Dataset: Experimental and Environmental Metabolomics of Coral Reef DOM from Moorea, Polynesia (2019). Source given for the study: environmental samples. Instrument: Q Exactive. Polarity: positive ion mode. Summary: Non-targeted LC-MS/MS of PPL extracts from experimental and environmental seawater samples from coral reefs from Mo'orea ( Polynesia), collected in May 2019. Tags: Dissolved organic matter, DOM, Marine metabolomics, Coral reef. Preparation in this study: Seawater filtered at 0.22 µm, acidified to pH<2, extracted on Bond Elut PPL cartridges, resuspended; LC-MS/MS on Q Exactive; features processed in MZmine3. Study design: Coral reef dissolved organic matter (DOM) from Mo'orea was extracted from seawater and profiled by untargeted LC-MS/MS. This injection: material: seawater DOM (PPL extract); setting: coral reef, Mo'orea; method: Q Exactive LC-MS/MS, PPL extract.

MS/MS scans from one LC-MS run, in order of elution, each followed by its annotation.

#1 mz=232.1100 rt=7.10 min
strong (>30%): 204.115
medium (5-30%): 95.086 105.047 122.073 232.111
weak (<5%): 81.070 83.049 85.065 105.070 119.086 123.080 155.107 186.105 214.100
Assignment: Composition C11H19ClNO2+; not identified further.
Peak formulas, by exact mass: 85.065: C5H9O+ (C6H10ClNO lost); 95.086: C7H11+ (C4H8ClNO2 lost); 105.047: C5H10Cl+ (C6H9NO2 lost); 122.073: C5H13ClN+ (C6H6O2 lost); 123.080: C8H11O+ (C3H8ClNO lost); 186.105: C10H17ClN+ (CH2O2 lost); 204.115: C10H19ClNO+ (CO lost); 232.111: C11H19ClNO2+ precursor

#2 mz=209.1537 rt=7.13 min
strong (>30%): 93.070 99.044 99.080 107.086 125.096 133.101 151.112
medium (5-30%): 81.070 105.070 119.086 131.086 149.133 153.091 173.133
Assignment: Composition C13H21O2+; not identified further.
Peak formulas, by exact mass: 81.070: C6H9+ (C7H12O2 lost); 93.070: C7H9+ (C6H12O2 lost); 99.044: C5H7O2+ (C8H14 lost); 99.080: C6H11O+ (C7H10O lost); 105.070: C8H9+ (C5H12O2 lost); 107.086: C8H11+ (C5H10O2 lost); 119.086: C9H11+ (C4H10O2 lost); 125.096: C8H13O+ (C5H8O lost); 131.086: C10H11+ (C3H10O2 lost); 133.101: C10H13+ (C3H8O2 lost); 149.133: C11H17+ (C2H4O2 lost); 151.112: C10H15O+ (C3H6O lost); 153.091: C9H13O2+ (C4H8 lost); 173.133: C13H17+ (2 H2O lost)

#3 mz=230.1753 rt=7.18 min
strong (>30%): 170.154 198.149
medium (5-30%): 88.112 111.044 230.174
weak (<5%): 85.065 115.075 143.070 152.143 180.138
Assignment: Likely formula C12H23NO3 ([M+H]+, ion C12H24NO3+).
Peak formulas, by exact mass: 85.065: C5H9O+ (C7H15NO2 lost); 88.112: C5H14N+ (C7H10O3 lost); 111.044: C6H7O2+ (C6H17NO lost); 170.154: C10H20NO+ (C2H4O2 lost); 198.149: C11H20NO2+ (CH4O lost); 230.174: C12H24NO3+ precursor

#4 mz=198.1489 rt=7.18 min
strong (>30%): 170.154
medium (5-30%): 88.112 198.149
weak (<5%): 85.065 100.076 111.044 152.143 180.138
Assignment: Composition C11H20NO2+; not identified further. May be an in-source fragment.
Peak formulas, by exact mass: 85.065: C5H9O+ (C6H11NO lost); 88.112: C5H14N+ (C6H6O2 lost); 152.143: C10H18N+ (CH2O2 lost); 170.154: C10H20NO+ (CO lost); 198.149: C11H20NO2+ precursor

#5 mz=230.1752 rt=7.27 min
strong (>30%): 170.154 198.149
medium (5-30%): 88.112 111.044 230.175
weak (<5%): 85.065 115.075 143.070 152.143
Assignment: Likely formula C12H23NO3 ([M+H]+, ion C12H24NO3+).
Peak formulas, by exact mass: 88.112: C5H14N+ (C7H10O3 lost); 111.044: C6H7O2+ (C6H17NO lost); 170.154: C10H20NO+ (C2H4O2 lost); 198.149: C11H20NO2+ (CH4O lost); 230.175: C12H24NO3+ precursor

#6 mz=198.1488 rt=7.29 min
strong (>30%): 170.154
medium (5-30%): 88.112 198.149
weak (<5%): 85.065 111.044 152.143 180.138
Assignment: Composition C11H20NO2+; not identified further. May be an in-source fragment.
Peak formulas, by exact mass: 85.065: C5H9O+ (C6H11NO lost); 88.112: C5H14N+ (C6H6O2 lost); 152.143: C10H18N+ (CH2O2 lost); 170.154: C10H20NO+ (CO lost); 198.149: C11H20NO2+ precursor

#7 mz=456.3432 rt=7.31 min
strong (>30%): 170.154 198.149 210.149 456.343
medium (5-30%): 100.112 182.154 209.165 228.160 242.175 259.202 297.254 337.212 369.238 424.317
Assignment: Likely formula C24H45N3O5 ([M+H]+, ion C24H46N3O5+).
Peak formulas, by exact mass: 100.112: C6H14N+; 170.154: C10H20NO+; 182.154: C11H20NO+; 198.149: C11H20NO2+; 209.165: C12H21N2O+; 210.149: C12H20NO2+; 228.160: C12H22NO3+; 242.175: C13H24NO3+; 259.202: C13H27N2O3+ (C11H19NO2 lost); 297.254: C17H33N2O2+ (C7H13NO3 lost); 369.238: C19H33N2O5+ (C5H13N lost); 424.317: C23H42N3O4+ (CH4O lost); 456.343: C24H46N3O5+ precursor

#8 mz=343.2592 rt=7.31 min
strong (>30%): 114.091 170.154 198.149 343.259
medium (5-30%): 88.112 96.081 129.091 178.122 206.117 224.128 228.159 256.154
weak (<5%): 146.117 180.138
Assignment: Composition C18H35N2O4+; not identified further.
Peak formulas, by exact mass: 88.112: C5H14N+; 96.081: C6H10N+; 114.091: C6H12NO+; 129.091: C7H13O2+; 146.117: C7H16NO2+ (C11H19NO2 lost); 170.154: C10H20NO+ (C8H15NO3 lost); 178.122: C11H16NO+ (C7H19NO3 lost); 180.138: C11H18NO+ (C7H17NO3 lost); 198.149: C11H20NO2+ (C7H15NO2 lost); 228.159: C12H22NO3+ (C6H13NO lost); 256.154: C13H22NO4+ (C5H13N lost); 343.259: C18H35N2O4+ precursor

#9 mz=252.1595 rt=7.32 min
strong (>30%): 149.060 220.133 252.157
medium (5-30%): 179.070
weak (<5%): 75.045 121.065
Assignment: Likely formula C14H21NO3 ([M+H]+, ion C14H22NO3+).
Peak formulas, by exact mass: 149.060: C9H9O2+ (C5H13NO lost); 179.070: C10H11O3+ (C4H11N lost); 220.133: C13H18NO2+ (CH4O lost); 252.157: C14H22NO3+ precursor
Chance of each structure for C14H21NO3 [M+H]+: CCN(CC)C(=O)c1cccc(C(OC)OC)c1 (in silico): 0.14; N,N-diethyl-4-methoxy-3-(methoxymethyl)benzamide, CCN(CC)C(=O)c1ccc(OC)c(COC)c1: 0.04; not listed: 0.82

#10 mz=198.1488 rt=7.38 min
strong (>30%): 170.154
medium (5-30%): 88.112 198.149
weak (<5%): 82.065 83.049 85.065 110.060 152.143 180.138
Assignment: Composition C11H20NO2+; not identified further. May be an in-source fragment.
Peak formulas, by exact mass: 85.065: C5H9O+ (C6H11NO lost); 88.112: C5H14N+ (C6H6O2 lost); 152.143: C10H18N+ (CH2O2 lost); 170.154: C10H20NO+ (CO lost); 198.149: C11H20NO2+ precursor

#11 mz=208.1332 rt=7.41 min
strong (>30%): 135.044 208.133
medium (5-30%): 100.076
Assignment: Composition C12H18NO2+; not identified further. Likely class: Benzene and substituted derivatives.
Peak formulas, by exact mass: 100.076: C5H10NO+ (C7H8O lost); 135.044: C8H7O2+ (C4H11N lost); 208.133: C12H18NO2+ precursor

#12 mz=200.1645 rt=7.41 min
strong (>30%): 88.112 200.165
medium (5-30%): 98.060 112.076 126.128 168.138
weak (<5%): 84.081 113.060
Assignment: Composition C11H22NO2+; not identified further.
Peak formulas, by exact mass: 88.112: C5H14N+ (C6H8O2 lost); 98.060: C5H8NO+ (C6H14O lost); 112.076: C6H10NO+ (C5H12O lost); 126.128: C8H16N+ (C3H6O2 lost); 168.138: C10H18NO+ (CH4O lost); 200.165: C11H22NO2+ precursor

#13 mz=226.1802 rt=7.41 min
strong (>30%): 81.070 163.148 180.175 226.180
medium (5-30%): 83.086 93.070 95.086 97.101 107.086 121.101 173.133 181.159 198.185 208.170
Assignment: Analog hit: Brassylic acid | O=C(O)CCCCCCCCCCCC(=O)O | [M+H-H2O]+ | delta -0.9840 | +HN -O. Ion formula C13H24NO2+. Suggests O replaced by NH (such as acid to amide). The scaffold is a hypothesis.
Peak formulas, by exact mass: 81.070: C6H9+ (C7H15NO2 lost); 83.086: C6H11+ (C7H13NO2 lost); 93.070: C7H9+ (C6H15NO2 lost); 95.086: C7H11+ (C6H13NO2 lost); 97.101: C7H13+ (C6H11NO2 lost); 107.086: C8H11+ (C5H13NO2 lost); 121.101: C9H13+ (C4H11NO2 lost); 163.148: C12H19+ (CH5NO2 lost); 173.133: C13H17+ (2 H2O + NH3 lost); 180.175: C12H22N+ (CH2O2 lost); 181.159: C12H21O+ (CH3NO lost); 208.170: C13H22NO+ (H2O lost); 226.180: C13H24NO2+ precursor

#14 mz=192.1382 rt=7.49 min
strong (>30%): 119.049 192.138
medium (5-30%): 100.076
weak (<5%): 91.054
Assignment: Best structure, with high confidence: DEET, CCN(CC)C(=O)c1cccc(C)c1 (C12H17NO, [M+H]+). Likely class: Benzene and substituted derivatives.
Peak formulas, by exact mass: 100.076: C5H10NO+ (C7H8 lost); 119.049: C8H7O+ (C4H11N lost); 192.138: C12H18NO+ precursor
Chance of each structure for C12H17NO [M+H]+: DEET, CCN(CC)C(=O)c1cccc(C)c1: 0.94; not listed: 0.06

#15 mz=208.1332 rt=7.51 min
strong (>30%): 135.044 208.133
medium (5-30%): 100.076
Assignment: Composition C12H18NO2+; not identified further.
Peak formulas, by exact mass: 100.076: C5H10NO+ (C7H8O lost); 135.044: C8H7O2+ (C4H11N lost); 208.133: C12H18NO2+ precursor

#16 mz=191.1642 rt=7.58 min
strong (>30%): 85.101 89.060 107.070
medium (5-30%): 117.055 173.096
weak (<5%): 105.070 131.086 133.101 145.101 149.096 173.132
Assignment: Likely formula C10H22O3 ([M+H]+, ion C10H23O3+).
Peak formulas, by exact mass: 85.101: C6H13+ (C4H10O3 lost); 89.060: C4H9O2+ (C6H14O lost); 107.070: C4H11O3+ (C6H12 lost)
Chance of each structure for C10H22O3 [M+H]+: 2-[2-(Hexyloxy)ethoxy]ethanol, CCCCCCOCCOCCO: 0.29; 2-[2-(3-methylpentoxy)ethoxy]ethanol, CCC(C)CCOCCOCCO: 0.04; not listed: 0.67

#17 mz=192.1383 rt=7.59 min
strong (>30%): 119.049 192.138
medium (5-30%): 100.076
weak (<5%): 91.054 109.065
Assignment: Best structure, with high confidence: DEET, CCN(CC)C(=O)c1cccc(C)c1 (C12H17NO, [M+H]+).
Peak formulas, by exact mass: 100.076: C5H10NO+ (C7H8 lost); 119.049: C8H7O+ (C4H11N lost); 192.138: C12H18NO+ precursor
Chance of each structure for C12H17NO [M+H]+: DEET, CCN(CC)C(=O)c1cccc(C)c1: 0.94; not listed: 0.06

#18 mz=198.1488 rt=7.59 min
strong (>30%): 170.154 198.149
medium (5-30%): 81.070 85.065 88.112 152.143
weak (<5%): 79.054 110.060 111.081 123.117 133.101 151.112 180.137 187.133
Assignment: Composition C11H20NO2+; not identified further.
Peak formulas, by exact mass: 81.070: C6H9+ (C5H11NO2 lost); 85.065: C5H9O+ (C6H11NO lost); 88.112: C5H14N+ (C6H6O2 lost); 152.143: C10H18N+ (CH2O2 lost); 170.154: C10H20NO+ (CO lost); 198.149: C11H20NO2+ precursor

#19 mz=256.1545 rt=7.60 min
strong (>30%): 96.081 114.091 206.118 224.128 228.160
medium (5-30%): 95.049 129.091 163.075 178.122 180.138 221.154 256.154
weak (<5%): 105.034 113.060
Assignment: Composition C13H22NO4+; not identified further.
Peak formulas, by exact mass: 95.049: C6H7O+ (C7H15NO3 lost); 96.081: C6H10N+ (C7H12O4 lost); 105.034: C7H5O+ (C6H17NO3 lost); 113.060: C6H9O2+ (C7H13NO2 lost); 114.091: C6H12NO+ (C7H10O3 lost); 129.091: C7H13O2+ (C6H9NO2 lost); 163.075: C10H11O2+ (C3H11NO2 lost); 178.122: C11H16NO+ (C2H6O3 lost); 180.138: C11H18NO+ (C2H4O3 lost); 206.118: C12H16NO2+ (CH6O2 lost); 224.128: C12H18NO3+ (CH4O lost); 228.160: C12H22NO3+ (CO lost); 256.154: C13H22NO4+ precursor

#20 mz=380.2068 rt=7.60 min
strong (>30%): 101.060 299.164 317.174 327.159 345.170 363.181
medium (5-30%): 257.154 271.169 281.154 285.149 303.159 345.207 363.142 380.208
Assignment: Likely formula C20H26O6 ([M+NH4]+, ion C20H30NO6+).
Peak formulas, by exact mass: 101.060: C5H9O2+; 257.154: C17H21O2+ (C3H9NO4 lost); 271.169: C18H23O2+ (C2H7NO4 lost); 281.154: C19H21O2+ (CH9NO4 lost); 285.149: C18H21O3+ (C2H9NO3 lost); 299.164: C19H23O3+ (CH7NO3 lost); 303.159: C18H23O4+ (C2H7NO2 lost); 317.174: C19H25O4+ (CH5NO2 lost); 327.159: C20H23O4+ (2 H2O + NH3 lost); 345.170: C20H25O5+ (H2O + NH3 lost); 363.181: C20H27O6+ (NH3 lost); 380.208: C20H30NO6+ precursor
